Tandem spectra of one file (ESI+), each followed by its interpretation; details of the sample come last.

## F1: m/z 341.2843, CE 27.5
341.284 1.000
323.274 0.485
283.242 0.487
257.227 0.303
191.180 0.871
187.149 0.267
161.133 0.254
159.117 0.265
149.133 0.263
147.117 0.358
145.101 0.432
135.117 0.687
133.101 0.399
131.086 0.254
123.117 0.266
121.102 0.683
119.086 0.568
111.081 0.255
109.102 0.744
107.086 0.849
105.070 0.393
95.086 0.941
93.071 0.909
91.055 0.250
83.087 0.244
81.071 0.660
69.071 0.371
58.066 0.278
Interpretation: Composition C24H37O+; not identified further. (p = 1.00).
Assigned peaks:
  69.071 = C5H9+
  81.071 = C6H9+
  83.087 = C6H11+
  91.055 = C7H7+
  93.071 = C7H9+
  95.086 = C7H11+
  105.070 = C8H9+
  107.086 = C8H11+
  109.102 = C8H13+
  111.081 = C7H11O+
  119.086 = C9H11+
  121.102 = C9H13+
  123.117 = C9H15+
  131.086 = C10H11+
  133.101 = C10H13+
  135.117 = C10H15+
  145.101 = C11H13+
  147.117 = C11H15+
  149.133 = C11H17+
  159.117 = C12H15+
  161.133 = C12H17+
  187.149 = C14H19+
  191.180 = C14H23+
  257.227 = C19H29+ (loss of C5H8O)
  283.242 = C21H31+ (loss of C3H6O)
  323.274 = C24H35+ (loss of H2O)
  341.284 = precursor

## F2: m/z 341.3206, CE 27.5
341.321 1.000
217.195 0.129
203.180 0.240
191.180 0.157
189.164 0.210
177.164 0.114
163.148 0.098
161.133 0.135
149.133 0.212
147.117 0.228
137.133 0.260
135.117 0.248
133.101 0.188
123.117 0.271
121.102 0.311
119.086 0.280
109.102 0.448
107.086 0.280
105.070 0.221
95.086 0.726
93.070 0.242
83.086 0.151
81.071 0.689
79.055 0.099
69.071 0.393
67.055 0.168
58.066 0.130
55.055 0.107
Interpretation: Composition C25H41+; not identified further. (p = 1.00).
Assigned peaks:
  55.055 = C4H7+
  67.055 = C5H7+
  69.071 = C5H9+
  79.055 = C6H7+
  81.071 = C6H9+
  83.086 = C6H11+
  93.070 = C7H9+
  95.086 = C7H11+
  105.070 = C8H9+
  107.086 = C8H11+
  109.102 = C8H13+
  119.086 = C9H11+
  121.102 = C9H13+
  123.117 = C9H15+
  133.101 = C10H13+
  135.117 = C10H15+
  137.133 = C10H17+
  147.117 = C11H15+
  149.133 = C11H17+
  161.133 = C12H17+
  163.148 = C12H19+
  177.164 = C13H21+
  189.164 = C14H21+
  191.180 = C14H23+
  203.180 = C15H23+
  217.195 = C16H25+
  341.321 = precursor

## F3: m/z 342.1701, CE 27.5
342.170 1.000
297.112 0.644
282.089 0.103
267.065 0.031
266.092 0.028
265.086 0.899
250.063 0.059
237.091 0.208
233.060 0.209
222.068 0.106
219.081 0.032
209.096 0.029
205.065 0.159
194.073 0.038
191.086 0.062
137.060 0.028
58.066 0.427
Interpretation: Likely formula C20H24NO4 ([M]+, ion C20H24NO4+). Class: Aporphines. (p = 0.90).
Assigned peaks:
  58.066 = C3H8N+
  191.086 = C15H11+
  222.068 = C15H10O2+•
  237.091 = C16H13O2+
  265.086 = C17H13O3+ (loss of C3H11NO)
  282.089 = C17H14O4+•
  297.112 = C18H17O4+ (loss of C2H7N)
  342.170 = precursor
Structure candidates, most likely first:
  Magnoflorine, COc1cc2c3c(c1[O-])-c1c(ccc(OC)c1O)CC3[N+](C)(C)CC2 as [M+H]+: 19%
  COc1cc2c(cc1O)CC1c3c(cc(O)c(OC)c3-2)CC[N+]1(C)C as [M]+: 4%
  CCN1CCc2cc(OC)c(O)c3c2C1Cc1cc(O)c(OC)cc1-3 as [M+H]+: 4%
  CCN1CCc2cc(O)c(OC)c3c2C1Cc1cc(O)c(OC)cc1-3 as [M+H]+: 3%
  COc1cc2c(cc1O)-c1c(O)c(OC)cc3c1C(C2)[N+](C)(C)CC3 as [M]+ (in silico): 3%
  something else: 67%

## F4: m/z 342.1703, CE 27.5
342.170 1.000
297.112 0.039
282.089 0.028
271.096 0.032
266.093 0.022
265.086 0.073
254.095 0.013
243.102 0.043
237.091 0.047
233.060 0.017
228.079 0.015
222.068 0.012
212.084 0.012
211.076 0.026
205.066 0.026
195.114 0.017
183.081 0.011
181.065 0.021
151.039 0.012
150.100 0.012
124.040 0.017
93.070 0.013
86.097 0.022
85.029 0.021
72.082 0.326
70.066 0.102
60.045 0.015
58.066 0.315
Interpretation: Composition C20H24NO4+; not identified further. (p = 1.00).
Assigned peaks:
  58.066 = C3H8N+
  60.045 = C2H6NO+
  70.066 = C4H8N+
  72.082 = C4H10N+
  85.029 = C4H5O2+
  86.097 = C5H12N+
  124.040 = C6H6NO2+
  181.065 = C13H9O+
  211.076 = C14H11O2+
  237.091 = C16H13O2+
  243.102 = C15H15O3+ (loss of C5H9NO)
  265.086 = C17H13O3+ (loss of C3H11NO)
  271.096 = C16H15O4+ (loss of C4H9N)
  342.170 = precursor
Structure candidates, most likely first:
  COC1=CC23CC[N+](C)(C)C(Cc4ccc(OC)c(O)c42)C3=CC1=O as [M]+: 8%
  COC1=CC2(CCN(C)C)C(=CC1=O)C=Cc1ccc(OC)c(O)c12 as [M+H]+: 6%
  something else: 86%

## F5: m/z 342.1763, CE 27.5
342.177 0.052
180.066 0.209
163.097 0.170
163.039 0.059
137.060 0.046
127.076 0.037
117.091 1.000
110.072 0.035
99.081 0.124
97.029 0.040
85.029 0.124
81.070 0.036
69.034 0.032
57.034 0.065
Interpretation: Composition C13H28NO9+; not identified further. (p = 0.99).
Assigned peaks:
  57.034 = C3H5O+
  85.029 = C4H5O2+
  97.029 = C5H5O2+
  99.081 = C6H11O+
  117.091 = C6H13O2+
  137.060 = C8H9O2+
  163.039 = C9H7O3+
  163.097 = C7H15O4+
  180.066 = C9H10NO3+
  342.177 = precursor

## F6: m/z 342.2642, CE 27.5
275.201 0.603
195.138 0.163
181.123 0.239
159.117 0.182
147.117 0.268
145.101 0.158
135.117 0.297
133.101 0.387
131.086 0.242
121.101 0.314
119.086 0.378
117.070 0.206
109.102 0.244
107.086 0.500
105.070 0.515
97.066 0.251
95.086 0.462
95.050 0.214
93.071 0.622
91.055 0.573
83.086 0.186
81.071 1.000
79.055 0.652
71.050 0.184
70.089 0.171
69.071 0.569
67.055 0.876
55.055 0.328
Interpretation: Likely formula C19H32O4 ([M+NH4]+, ion C19H36NO4+). (p = 0.98).
Assigned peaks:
  55.055 = C4H7+
  67.055 = C5H7+
  69.071 = C5H9+
  71.050 = C4H7O+
  79.055 = C6H7+
  81.071 = C6H9+
  83.086 = C6H11+
  91.055 = C7H7+
  93.071 = C7H9+
  95.050 = C6H7O+
  95.086 = C7H11+
  97.066 = C6H9O+
  105.070 = C8H9+
  107.086 = C8H11+
  109.102 = C8H13+
  117.070 = C9H9+
  119.086 = C9H11+
  121.101 = C9H13+
  131.086 = C10H11+
  133.101 = C10H13+
  135.117 = C10H15+
  145.101 = C11H13+
  147.117 = C11H15+
  159.117 = C12H15+
  181.123 = C11H17O2+
  195.138 = C12H19O2+
  275.201 = C18H27O2+ (loss of CH9NO2)

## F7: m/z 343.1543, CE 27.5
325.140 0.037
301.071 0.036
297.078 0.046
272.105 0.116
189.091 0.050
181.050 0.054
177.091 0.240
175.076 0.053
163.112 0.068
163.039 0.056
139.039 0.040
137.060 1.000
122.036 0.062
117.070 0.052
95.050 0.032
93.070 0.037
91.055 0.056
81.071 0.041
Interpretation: Composition C20H23O5+; not identified further. (p = 1.00).
Assigned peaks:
  81.071 = C6H9+
  91.055 = C7H7+
  117.070 = C9H9+
  137.060 = C8H9O2+
  139.039 = C7H7O3+
  163.039 = C9H7O3+
  163.112 = C11H15O+
  175.076 = C11H11O2+
  177.091 = C11H13O2+
  181.050 = C9H9O4+
  189.091 = C12H13O2+
  272.105 = C16H16O4+•

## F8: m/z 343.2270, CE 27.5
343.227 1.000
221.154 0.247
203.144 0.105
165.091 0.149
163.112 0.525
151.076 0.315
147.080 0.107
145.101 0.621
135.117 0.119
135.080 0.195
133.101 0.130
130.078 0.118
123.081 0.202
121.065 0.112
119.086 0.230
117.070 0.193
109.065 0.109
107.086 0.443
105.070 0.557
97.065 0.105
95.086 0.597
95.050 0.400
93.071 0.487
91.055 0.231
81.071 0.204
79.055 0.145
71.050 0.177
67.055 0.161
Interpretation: Composition C22H31O3+; not identified further. (p = 1.00).
Assigned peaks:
  67.055 = C5H7+
  71.050 = C4H7O+
  79.055 = C6H7+
  81.071 = C6H9+
  91.055 = C7H7+
  93.071 = C7H9+
  95.050 = C6H7O+
  95.086 = C7H11+
  97.065 = C6H9O+
  105.070 = C8H9+
  107.086 = C8H11+
  109.065 = C7H9O+
  117.070 = C9H9+
  119.086 = C9H11+
  121.065 = C8H9O+
  123.081 = C8H11O+
  130.078 = C10H10+•
  133.101 = C10H13+
  135.080 = C9H11O+
  135.117 = C10H15+
  145.101 = C11H13+
  147.080 = C10H11O+
  151.076 = C9H11O2+
  163.112 = C11H15O+
  165.091 = C10H13O2+
  203.144 = C14H19O+
  221.154 = C14H21O2+
  343.227 = precursor

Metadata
Study organism: Zanthoxylum armatum
Acquired on: Q Exactive
Study: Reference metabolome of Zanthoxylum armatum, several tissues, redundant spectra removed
